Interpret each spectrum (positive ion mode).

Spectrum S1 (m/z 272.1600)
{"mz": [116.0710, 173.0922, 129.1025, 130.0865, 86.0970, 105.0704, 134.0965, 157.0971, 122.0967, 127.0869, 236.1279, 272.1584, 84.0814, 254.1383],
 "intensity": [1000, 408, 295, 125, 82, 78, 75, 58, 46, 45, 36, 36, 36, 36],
 "assignment": ["C5H10NO2+", "C7H13N2O3+ (C5H9NO lost)", "C6H13N2O+", "C6H12NO2+", "C5H12N+", "C8H9+", "C9H12N+", "C7H13N2O2+", "C8H12N+", "C6H11N2O+", "", "C12H22N3O4+ (precursor)", "", ""]}
Assignment: Ion formula probably C12H22N3O4+. Estimated probability 0.79. It comes off at 1.1 min.

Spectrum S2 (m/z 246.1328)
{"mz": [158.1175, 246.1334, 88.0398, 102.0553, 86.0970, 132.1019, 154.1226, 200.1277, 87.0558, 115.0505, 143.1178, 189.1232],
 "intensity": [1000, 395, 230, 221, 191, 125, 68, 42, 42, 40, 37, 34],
 "assignment": ["C8H16NO2+ (C3H4O3 lost)", "C11H20NO5+ (precursor)", "C3H6NO2+", "C4H8NO2+", "C5H12N+", "C6H14NO2+", "C9H16NO+ (C2H4O4 lost)", "C10H18NO3+ (CH2O2 lost)", "", "", "", ""]}
Assignment: Ion formula probably C11H20NO5+. Class: Carboxylic acids and derivatives. Estimated probability 0.70. It comes off at 1.1 min.

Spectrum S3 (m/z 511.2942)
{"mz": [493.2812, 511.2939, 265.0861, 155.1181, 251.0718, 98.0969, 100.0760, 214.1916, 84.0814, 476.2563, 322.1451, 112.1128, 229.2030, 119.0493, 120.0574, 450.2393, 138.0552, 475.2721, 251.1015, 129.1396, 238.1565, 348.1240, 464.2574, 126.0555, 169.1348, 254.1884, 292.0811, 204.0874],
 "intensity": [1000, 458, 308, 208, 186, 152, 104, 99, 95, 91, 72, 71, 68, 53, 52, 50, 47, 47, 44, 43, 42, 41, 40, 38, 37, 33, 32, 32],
 "assignment": ["C28H37N4O4+ (H2O lost)", "C28H39N4O5+ (precursor)", "C17H13O3+", "C8H15N2O+", "", "C6H12N+", "C5H10NO+", "C11H24N3O+", "C5H10N+", "C28H34N3O4+ (H2O + NH3 lost)", "C20H20NO3+", "C7H14N+", "C11H25N4O+", "C8H7O+", "", "C26H32N3O4+ (C2H7NO lost)", "C7H8NO2+", "C28H35N4O3+ (2 H2O lost)", "", "C7H17N2+", "", "", "", "", "", "", "", ""]}
Assignment: C28H39N4O5+; most likely C28H38N4O5 as [M+H]+. No structure assigned. Estimated probability 0.95. It comes off at 1.2 min.

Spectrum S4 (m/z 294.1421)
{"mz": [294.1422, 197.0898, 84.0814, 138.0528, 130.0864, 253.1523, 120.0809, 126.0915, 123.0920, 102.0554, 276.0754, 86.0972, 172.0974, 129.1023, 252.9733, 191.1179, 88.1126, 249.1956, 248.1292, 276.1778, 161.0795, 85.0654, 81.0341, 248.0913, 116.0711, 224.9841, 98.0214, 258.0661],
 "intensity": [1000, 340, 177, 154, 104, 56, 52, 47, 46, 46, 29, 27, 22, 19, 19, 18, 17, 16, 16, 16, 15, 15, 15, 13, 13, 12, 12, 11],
 "assignment": ["C12H21N3NaO4+ (precursor)", "C7H14N2NaO3+ (C5H7NO lost)", "C5H10N+", "C5H9NNaO2+", "C6H12NO2+", "", "C8H10N+", "C7H12NO+", "C7H11N2+", "C4H8NO2+", "", "C5H12N+", "C8H14NO3+", "C6H13N2O+", "", "C11H15N2O+", "C5H14N+", "", "", "", "", "C5H9O+", "C5H5O+", "", "", "", "", ""]}
Assignment: C12H21N3NaO4+; most likely C12H21N3O4 as [M+Na]+. No structure assigned. Estimated probability 0.96. It comes off at 1.2 min.
Chance of each structure for C12H21N3O4 [M+Na]+: 0.44 Gly-Val-Pro, CC(C)C(NC(=O)CN)C(=O)N1CCCC1C(=O)O | 0.56 other

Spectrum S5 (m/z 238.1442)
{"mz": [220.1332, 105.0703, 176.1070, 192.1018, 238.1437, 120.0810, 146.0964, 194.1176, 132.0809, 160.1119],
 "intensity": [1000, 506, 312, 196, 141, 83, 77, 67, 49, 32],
 "assignment": ["C13H18NO2+ (H2O lost)", "C8H9+", "C11H14NO+ (C2H6O2 lost)", "", "C13H20NO3+ (precursor)", "C8H10N+", "C10H12N+ (C3H8O3 lost)", "C11H16NO2+ (C2H4O lost)", "C9H10N+", "C11H14N+ (C2H6O3 lost)"]}
Assignment: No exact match. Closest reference: a known compound, OCC(O)CNCC(O)c1ccccc1 ([M+H]+ 212.1281), shifted by +26.0157 (+C2H2). That gives C13H19NO3 ([M+H]+). Probably C2H2 more (two carbons and a double bond); the site is not known. The link is tentative. It comes off at 1.2 min.

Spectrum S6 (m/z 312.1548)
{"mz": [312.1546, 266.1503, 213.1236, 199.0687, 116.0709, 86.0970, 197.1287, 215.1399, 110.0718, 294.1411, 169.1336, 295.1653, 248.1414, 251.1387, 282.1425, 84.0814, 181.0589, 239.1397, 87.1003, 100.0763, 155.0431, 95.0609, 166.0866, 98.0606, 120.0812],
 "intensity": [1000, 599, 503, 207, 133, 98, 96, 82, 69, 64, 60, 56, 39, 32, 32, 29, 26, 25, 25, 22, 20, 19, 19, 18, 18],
 "assignment": ["C14H22N3O5+ (precursor)", "C13H20N3O3+ (CH2O2 lost)", "C10H17N2O3+ (C4H5NO2 lost)", "", "C5H10NO2+", "C5H12N+", "C10H17N2O2+", "C10H19N2O3+ (C4H3NO2 lost)", "C5H8N3+", "", "C9H17N2O+", "", "", "C13H19N2O3+ (CH3NO2 lost)", "", "C5H10N+", "", "C12H19N2O3+ (C2H3NO2 lost)", "", "", "", "", "", "", ""]}
Assignment: Composition C14H22N3O5+; not identified further. Another ion of the same compound would help confirm this. Estimated probability 0.91. It comes off at 1.4 min.

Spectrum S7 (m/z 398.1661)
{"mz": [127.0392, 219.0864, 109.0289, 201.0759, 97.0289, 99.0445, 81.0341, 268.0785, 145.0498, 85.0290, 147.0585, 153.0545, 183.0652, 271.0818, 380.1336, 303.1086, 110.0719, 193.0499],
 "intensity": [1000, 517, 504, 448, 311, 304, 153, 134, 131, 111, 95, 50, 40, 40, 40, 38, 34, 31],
 "assignment": ["C6H7O3+", "C9H15O6+", "C6H5O2+", "C9H13O5+", "C5H5O2+", "C5H7O2+", "C5H5O+", "", "C6H9O4+", "C4H5O2+", "", "C8H9O3+", "C9H11O4+", "", "", "", "", ""]}
Assignment: C15H28NO11+; most likely C15H24O11 as [M+NH4]+. No structure assigned. Estimated probability 0.97. It comes off at 1.4 min.

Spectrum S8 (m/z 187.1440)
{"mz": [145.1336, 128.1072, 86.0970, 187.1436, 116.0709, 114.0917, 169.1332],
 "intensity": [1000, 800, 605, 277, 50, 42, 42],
 "assignment": ["C7H17N2O+ (C2H2O lost)", "C7H14NO+ (C2H5NO lost)", "C5H12N+", "C9H19N2O2+ (precursor)", "C5H10NO2+ (C4H9N lost)", "C6H12NO+ (C3H7NO lost)", "C9H17N2O+ (H2O lost)"]}
Assignment: Composition C9H19N2O2+; not identified further. Class: Carboxylic acids and derivatives. Estimated probability 1.00. It comes off at 1.5 min.

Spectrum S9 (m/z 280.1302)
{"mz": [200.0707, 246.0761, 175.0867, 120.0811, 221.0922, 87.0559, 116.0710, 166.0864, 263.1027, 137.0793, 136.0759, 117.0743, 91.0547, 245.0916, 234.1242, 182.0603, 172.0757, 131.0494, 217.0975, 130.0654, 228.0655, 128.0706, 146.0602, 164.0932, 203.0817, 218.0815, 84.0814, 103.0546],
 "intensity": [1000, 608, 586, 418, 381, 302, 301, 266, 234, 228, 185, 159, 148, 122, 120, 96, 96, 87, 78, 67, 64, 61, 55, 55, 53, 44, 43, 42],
 "assignment": ["C12H10NO2+ (CH8N2O2 lost)", "", "C10H11N2O+", "C8H10N+ phenylalanine immonium", "C11H13N2O3+ (C2H5NO lost)", "C3H7N2O+", "", "C9H12NO2+", "C13H15N2O4+ (NH3 lost)", "", "", "", "C7H7+ benzyl/tropylium", "C13H13N2O3+ (H2O + NH3 lost)", "C12H16N3O2+ (CH2O2 lost)", "C12H8NO+ (CH10N2O3 lost)", "C11H10NO+", "C9H7O+", "C12H13N2O2+ (CH5NO2 lost)", "C9H8N+", "", "C6H10NO2+", "", "", "C11H11N2O2+ (C2H7NO2 lost)", "", "", "C8H7+"]}
Assignment: [M+H]+ of asparaginyl-phenylalanine (C13H17N3O4); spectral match. NC(=O)CC(N)C(=O)NC(Cc1ccccc1)C(=O)O. Compound class: Organic acids and derivatives > Carboxylic acids and derivatives. It comes off at 1.5 min.

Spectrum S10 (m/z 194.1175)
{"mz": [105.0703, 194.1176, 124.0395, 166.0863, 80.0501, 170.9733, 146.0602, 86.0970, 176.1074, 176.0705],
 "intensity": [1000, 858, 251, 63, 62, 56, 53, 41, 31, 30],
 "assignment": ["C8H9+ (C3H7NO2 lost)", "C11H16NO2+ (precursor)", "C6H6NO2+ (C5H10 lost)", "C9H12NO2+ (C2H4 lost)", "C5H6N+", "", "C9H8NO+ (C2H8O lost)", "C5H12N+", "", ""]}
Assignment: Composition C11H16NO2+; not identified further. Estimated probability 1.00. It comes off at 1.7 min.

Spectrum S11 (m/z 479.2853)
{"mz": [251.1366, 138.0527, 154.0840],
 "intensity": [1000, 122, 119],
 "assignment": ["C11H20N2NaO3+", "C5H9NNaO2+", "C6H13NNaO2+"]}
Assignment: Composition C22H40N4NaO6+; not identified further. Class: Carboxylic acids and derivatives. Estimated probability 0.97. It comes off at 2.2 min.

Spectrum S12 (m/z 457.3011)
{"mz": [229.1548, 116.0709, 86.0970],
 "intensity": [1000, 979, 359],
 "assignment": ["C11H21N2O3+", "C5H10NO2+", "C5H12N+"]}
Assignment: Composition C22H41N4O6+; not identified further. Class: Carboxylic acids and derivatives. Estimated probability 0.98. It comes off at 2.2 min.

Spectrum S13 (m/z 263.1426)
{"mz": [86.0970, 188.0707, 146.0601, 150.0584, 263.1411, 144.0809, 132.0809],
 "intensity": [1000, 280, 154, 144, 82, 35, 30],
 "assignment": ["C5H12N+", "", "", "C5H12NO2S+", "C11H23N2O3S+ (precursor)", "", ""]}
Assignment: Level 3: C11H22N2O3S | [M+H]+ | H-Ile-Met-OH or isomer | CCC(C)C(N)C(=O)NC(CCSC)C(=O)O. It comes off at 2.2 min.

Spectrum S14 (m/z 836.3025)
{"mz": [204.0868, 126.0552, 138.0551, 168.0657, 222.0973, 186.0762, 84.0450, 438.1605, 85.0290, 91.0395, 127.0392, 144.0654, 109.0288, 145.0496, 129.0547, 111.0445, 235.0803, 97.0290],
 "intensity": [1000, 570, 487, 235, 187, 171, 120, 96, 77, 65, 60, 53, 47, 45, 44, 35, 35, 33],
 "assignment": ["C8H14NO5+", "C6H8NO2+", "C7H8NO2+", "C8H10NO3+", "C8H16NO6+", "C8H12NO4+", "C4H6NO+", "C17H28NO12+", "C4H5O2+", "C3H7O3+", "C6H7O3+", "C6H10NO3+", "C6H5O2+", "C6H9O4+", "C6H9O3+", "", "", ""]}
Assignment: Composition C32H54NO24+; not identified further. Estimated probability 0.97. It comes off at 2.4 min.

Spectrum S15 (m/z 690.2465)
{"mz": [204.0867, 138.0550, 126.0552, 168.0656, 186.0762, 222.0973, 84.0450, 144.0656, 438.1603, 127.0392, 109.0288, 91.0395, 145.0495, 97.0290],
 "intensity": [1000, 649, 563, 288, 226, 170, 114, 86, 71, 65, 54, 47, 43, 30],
 "assignment": ["C8H14NO5+", "C7H8NO2+", "C6H8NO2+", "C8H10NO3+", "C8H12NO4+", "C8H16NO6+", "C4H6NO+", "C6H10NO3+", "C17H28NO12+", "C6H7O3+", "C6H5O2+", "C3H7O3+", "C6H9O4+", ""]}
Assignment: Composition C26H44NO20+; not identified further. Estimated probability 1.00. It comes off at 2.4 min.

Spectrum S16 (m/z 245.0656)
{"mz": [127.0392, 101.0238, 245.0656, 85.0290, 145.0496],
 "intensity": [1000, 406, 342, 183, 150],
 "assignment": ["C6H7O3+", "C4H5O3+", "C10H13O7+ (precursor)", "C4H5O2+", "C6H9O4+"]}
Assignment: Ion formula probably C10H13O7+. Estimated probability 0.51. It comes off at 2.5 min.

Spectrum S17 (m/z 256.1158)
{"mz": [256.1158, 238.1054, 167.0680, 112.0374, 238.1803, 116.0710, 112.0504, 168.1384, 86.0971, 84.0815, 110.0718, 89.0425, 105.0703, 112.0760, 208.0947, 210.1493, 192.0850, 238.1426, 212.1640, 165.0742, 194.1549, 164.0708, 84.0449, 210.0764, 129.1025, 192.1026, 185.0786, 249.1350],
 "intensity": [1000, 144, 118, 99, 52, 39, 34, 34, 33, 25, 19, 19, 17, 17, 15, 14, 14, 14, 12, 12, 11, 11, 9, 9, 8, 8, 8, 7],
 "assignment": ["C10H19NNaO5+ (precursor)", "C10H17NNaO4+ (H2O lost)", "C7H12NaO3+ (C3H7NO2 lost)", "C3H7NNaO2+", "", "C5H10NO2+", "", "", "C5H12N+", "C5H10N+", "", "", "C8H9+", "C6H10NO+", "C9H15NNaO3+ (CH4O2 lost)", "", "", "", "", "", "", "C9H10NO2+ (CH9NaO3 lost)", "C4H6NO+", "", "", "", "C7H14NaO4+ (C3H5NO lost)", ""]}
Assignment: C10H19NNaO5+; most likely C10H19NO5 as [M+Na]+. No structure assigned. Estimated probability 0.97. It comes off at 2.5 min.

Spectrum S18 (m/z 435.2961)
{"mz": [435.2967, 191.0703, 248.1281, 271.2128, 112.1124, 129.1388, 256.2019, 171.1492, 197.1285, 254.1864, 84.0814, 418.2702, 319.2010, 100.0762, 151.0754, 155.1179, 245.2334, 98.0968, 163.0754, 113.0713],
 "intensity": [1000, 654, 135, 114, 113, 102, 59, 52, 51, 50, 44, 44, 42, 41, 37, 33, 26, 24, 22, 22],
 "assignment": ["C23H39N4O4+ (precursor)", "C11H11O3+", "C14H18NO3+", "C13H27N4O2+", "C7H14N+", "C7H17N2+", "C13H26N3O2+", "C9H19N2O+", "C10H17N2O2+", "C13H24N3O2+", "C5H10N+", "C23H36N3O4+ (NH3 lost)", "C18H27N2O3+", "C5H10NO+", "C9H11O2+", "C8H15N2O+", "C12H29N4O+", "", "", ""]}
Assignment: Level 4: C23H38N4O4 | [M+H]+. It comes off at 2.6 min.

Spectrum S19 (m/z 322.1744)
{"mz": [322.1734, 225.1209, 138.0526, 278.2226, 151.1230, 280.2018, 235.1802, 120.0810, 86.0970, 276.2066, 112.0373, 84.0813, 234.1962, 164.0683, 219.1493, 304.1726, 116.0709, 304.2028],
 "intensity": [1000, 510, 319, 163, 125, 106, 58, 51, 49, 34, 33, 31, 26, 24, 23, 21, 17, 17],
 "assignment": ["C14H25N3NaO4+ (precursor)", "C9H18N2NaO3+ (C5H7NO lost)", "C5H9NNaO2+", "", "C9H15N2+", "", "C14H23N2O+ (H2NNaO3 lost)", "C8H10N+", "C5H12N+", "", "C3H7NNaO2+", "C5H10N+", "", "C7H11NNaO2+", "C13H19N2O+", "", "", ""]}
Assignment: C14H25N3NaO4+; most likely C14H25N3O4 as [M+Na]+. No structure assigned. Estimated probability 0.90. It comes off at 2.6 min.

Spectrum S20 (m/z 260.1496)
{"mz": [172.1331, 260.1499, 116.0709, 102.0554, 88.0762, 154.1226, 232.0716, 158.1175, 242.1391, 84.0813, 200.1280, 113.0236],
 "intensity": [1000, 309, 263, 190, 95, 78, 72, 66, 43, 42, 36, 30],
 "assignment": ["C9H18NO2+ (C3H4O3 lost)", "C12H22NO5+ (precursor)", "C5H10NO2+", "C4H8NO2+", "C4H10NO+", "C9H16NO+", "", "C8H16NO2+", "C12H20NO4+ (H2O lost)", "C5H10N+", "", ""]}
Assignment: C12H22NO5+; most likely C12H21NO5 as [M+H]+. No structure assigned. Estimated probability 0.93. It comes off at 2.6 min.

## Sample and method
Organism or sample type: Mus musculus
Instrument: Q Exactive
Study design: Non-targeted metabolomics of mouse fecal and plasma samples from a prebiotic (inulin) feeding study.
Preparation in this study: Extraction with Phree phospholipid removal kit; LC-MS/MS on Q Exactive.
Run details: material: feces; treatment: inulin prebiotic; extract: Phree phospholipid removal kit
Study: Plasma and Fecal Samples
MassIVE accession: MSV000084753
